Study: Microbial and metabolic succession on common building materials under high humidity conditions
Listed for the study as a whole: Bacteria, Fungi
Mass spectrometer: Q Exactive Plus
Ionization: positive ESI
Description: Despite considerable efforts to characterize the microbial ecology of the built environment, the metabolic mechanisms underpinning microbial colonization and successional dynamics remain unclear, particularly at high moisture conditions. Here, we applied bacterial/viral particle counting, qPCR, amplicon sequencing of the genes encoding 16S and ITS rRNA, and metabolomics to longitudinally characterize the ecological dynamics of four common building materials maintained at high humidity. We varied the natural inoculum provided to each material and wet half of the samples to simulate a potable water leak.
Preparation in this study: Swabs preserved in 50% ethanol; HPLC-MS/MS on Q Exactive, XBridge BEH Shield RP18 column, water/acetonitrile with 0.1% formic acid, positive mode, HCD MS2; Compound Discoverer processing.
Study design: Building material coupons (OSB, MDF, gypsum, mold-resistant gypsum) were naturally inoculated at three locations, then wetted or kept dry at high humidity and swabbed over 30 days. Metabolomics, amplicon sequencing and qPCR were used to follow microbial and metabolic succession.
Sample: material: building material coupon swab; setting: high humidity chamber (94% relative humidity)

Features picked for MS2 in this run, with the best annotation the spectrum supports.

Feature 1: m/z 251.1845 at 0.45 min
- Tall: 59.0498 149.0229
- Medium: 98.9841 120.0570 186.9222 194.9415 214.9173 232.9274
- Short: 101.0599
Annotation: Not annotated.

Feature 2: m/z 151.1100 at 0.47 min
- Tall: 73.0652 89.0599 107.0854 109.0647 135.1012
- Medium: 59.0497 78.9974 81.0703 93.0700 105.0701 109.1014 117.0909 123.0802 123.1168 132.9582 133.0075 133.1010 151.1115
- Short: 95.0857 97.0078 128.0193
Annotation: Ion formula C10H15O+; adduct and structure open.
Peak assignments: 151.1115 C10H15O+ (precursor); 133.1010 C10H13+; 123.1168 C9H15+; 123.0802 C8H11O+; 109.1014 C8H13+; 109.0647 C7H9O+; 107.0854 C8H11+; 105.0701 C8H9+; 95.0857 C7H11+; 93.0700 C7H9+; 81.0703 C6H9+; 73.0652 C4H9O+; 59.0497 C3H7O+

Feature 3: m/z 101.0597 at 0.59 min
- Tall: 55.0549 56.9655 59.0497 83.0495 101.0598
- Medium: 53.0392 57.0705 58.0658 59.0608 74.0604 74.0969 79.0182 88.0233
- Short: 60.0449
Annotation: Likely formula C5H8O2 ([M+H]+, ion C5H9O2+).
Ranked candidates for C5H8O2 [M+H]+: 35% Acetylacetone, CC(=O)CC(C)=O; 10% 4-Oxopentanal, CC(=O)CCC=O; 9% Glutaraldehyde, O=CCCCC=O; 46% something else
Peak assignments: 101.0598 C5H9O2+ (precursor); 83.0495 C5H7O+; 59.0497 C3H7O+; 57.0705 C4H9+; 55.0549 C4H7+; 53.0392 C4H5+

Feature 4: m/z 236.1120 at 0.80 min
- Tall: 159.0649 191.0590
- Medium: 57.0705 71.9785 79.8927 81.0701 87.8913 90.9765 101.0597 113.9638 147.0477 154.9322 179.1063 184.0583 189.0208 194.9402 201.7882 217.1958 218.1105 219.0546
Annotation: Ion formula C9H18NO6+; adduct and structure open.
Ranked candidates for C9H14O6 [M+NH4]+: 39% triacetin, CC(=O)OCC(COC(C)=O)OC(C)=O; 61% something else
Peak assignments: 159.0649 C7H11O4+; 101.0597 C5H9O2+; 81.0701 C6H9+; 57.0705 C4H9+

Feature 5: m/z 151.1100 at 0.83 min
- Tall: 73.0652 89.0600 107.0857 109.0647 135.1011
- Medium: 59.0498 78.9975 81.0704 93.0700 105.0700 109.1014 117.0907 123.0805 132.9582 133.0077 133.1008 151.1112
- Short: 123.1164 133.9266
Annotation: Ion formula C10H15O+; adduct and structure open.
Peak assignments: 151.1112 C10H15O+ (precursor); 133.1008 C10H13+; 123.1164 C9H15+; 123.0805 C8H11O+; 109.1014 C8H13+; 109.0647 C7H9O+; 107.0857 C8H11+; 105.0700 C8H9+; 93.0700 C7H9+; 81.0704 C6H9+; 73.0652 C4H9O+; 59.0498 C3H7O+

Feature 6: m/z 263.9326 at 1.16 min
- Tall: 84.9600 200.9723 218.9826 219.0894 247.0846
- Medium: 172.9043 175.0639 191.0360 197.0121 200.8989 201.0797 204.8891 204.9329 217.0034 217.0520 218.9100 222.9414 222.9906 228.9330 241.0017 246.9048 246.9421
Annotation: Unknown.

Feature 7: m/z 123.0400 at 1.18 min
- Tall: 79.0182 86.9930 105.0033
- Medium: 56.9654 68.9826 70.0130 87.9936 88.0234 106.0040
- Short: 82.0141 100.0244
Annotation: Unassigned.

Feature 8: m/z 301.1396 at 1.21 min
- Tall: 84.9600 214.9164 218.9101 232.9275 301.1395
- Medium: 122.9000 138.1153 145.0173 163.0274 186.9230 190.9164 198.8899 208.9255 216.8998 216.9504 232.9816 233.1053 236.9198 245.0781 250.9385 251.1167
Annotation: Unknown.
